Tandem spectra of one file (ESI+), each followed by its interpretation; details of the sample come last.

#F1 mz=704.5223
# tall, above 30% of base peak
57.0707 [C4H9+], 69.0706 [C5H9+], 71.0862 [C5H11+], 81.0705 [C6H9+], 83.0862 [C6H11+], 85.1017 [C6H13+], 95.0861 [C7H11+], 97.1017 [C7H13+], 109.1018 [C8H13+], 123.1170 [C9H15+], 563.5043 [C36H67O4+]
# medium, 5-30%
55.0552 [C4H7+], 57.0343 [C3H5O+], 67.0550 [C5H7+], 73.0476, 91.0579, 111.1173 [C8H15+], 121.1018 [C9H13+], 135.1172 [C10H15+], 285.0104, 357.0681, 361.0265
Annotation: Composition C38H75NO8P+; not identified further. (p = 1.00). RT = 22.7 min

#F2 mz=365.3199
# tall, above 30% of base peak
157.1014 [C12H13+], 159.1171 [C12H15+], 365.3204 [C27H41+ precursor]
# medium, 5-30%
69.0706 [C5H9+], 81.0705 [C6H9+], 95.0861 [C7H11+], 109.1013 [C8H13+], 111.1172 [C8H15+], 123.1169 [C9H15+], 171.1170 [C13H15+], 183.1173 [C14H15+], 197.1322
# short, below 5%
57.0707 [C4H9+], 74.9949, 83.0862 [C6H11+], 97.1015 [C7H13+], 100.0957, 126.1084, 211.1492 [C16H19+], 225.1632
Annotation: Best ion formula, uncertain: C27H41+. (p = 0.78). RT = 22.8 min

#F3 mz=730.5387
# tall, above 30% of base peak
57.0343 [C3H5O+], 57.0707 [C4H9+], 71.0862 [C5H11+], 85.1017 [C6H13+]
# medium, 5-30%
67.0549 [C5H7+], 69.0705 [C5H9+], 81.0704 [C6H9+], 83.0861 [C6H11+], 95.0860 [C7H11+], 97.1016 [C7H13+], 99.1173 [C7H15+], 109.1016 [C8H13+], 123.1170 [C9H15+], 306.2791, 589.5176
# short, below 5%
55.0550, 93.0704, 111.1172 [C8H15+], 121.1014 [C9H13+], 135.1169, 184.0729, 339.2897
Annotation: Composition C40H77NO8P+; not identified further. Likely class: Glycerophospholipids. (p = 0.95). RT = 22.8 min

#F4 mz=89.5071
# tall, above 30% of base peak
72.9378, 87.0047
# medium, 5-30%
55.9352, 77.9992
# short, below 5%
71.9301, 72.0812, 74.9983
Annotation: Not annotated. RT = 22.8 min

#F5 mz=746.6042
# tall, above 30% of base peak
57.0707 [C4H9+], 69.0706 [C5H9+], 71.0862 [C5H11+], 81.0705 [C6H9+], 83.0861 [C6H11+], 85.1017 [C6H13+], 95.0860 [C7H11+], 97.1016 [C7H13+], 109.1016 [C8H13+], 184.0734 [C5H15NO4P+], 605.5513 [C39H73O4+]
# medium, 5-30%
55.0550 [C4H7+], 57.0343 [C3H5O+], 67.0550 [C5H7+], 111.1173 [C8H15+], 121.1014 [C9H13+], 123.1170 [C9H15+], 135.1170 [C10H15+], 137.1326 [C10H17+], 185.0769, 265.2527, 308.2948
Annotation: Level 3: PC O-34:1 | C42H84NO7P | [M+H]+. Sum composition; the individual chains are not resolved. RT = 22.9 min

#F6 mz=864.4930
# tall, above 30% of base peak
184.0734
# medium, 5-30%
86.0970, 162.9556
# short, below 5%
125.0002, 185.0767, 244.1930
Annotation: No confident match or formula. RT = 22.9 min

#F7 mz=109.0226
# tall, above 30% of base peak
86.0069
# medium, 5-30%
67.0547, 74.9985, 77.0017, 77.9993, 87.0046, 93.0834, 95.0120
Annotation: Unassigned. RT = 23.1 min

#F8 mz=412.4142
# tall, above 30% of base peak
55.0550 [C4H7+], 57.0707 [C4H9+], 69.0706 [C5H9+], 71.0862 [C5H11+], 83.0861 [C6H11+], 85.1017 [C6H13+], 97.1016 [C7H13+]
# medium, 5-30%
81.0706 [C6H9+], 111.1171 [C8H15+]
# short, below 5%
67.0550, 109.1017, 125.1331, 142.8190, 394.3119, 394.4043
Annotation: Best ion formula, uncertain: C26H54NO2+. (p = 0.81). RT = 23.1 min

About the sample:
Species: Caenorhabditis elegans
Instrument: Q Exactive HF
Material: worm body (endo-metabolome)
Method: MS2 acquisition: top5
Genotype: glo-1 null mutant
Data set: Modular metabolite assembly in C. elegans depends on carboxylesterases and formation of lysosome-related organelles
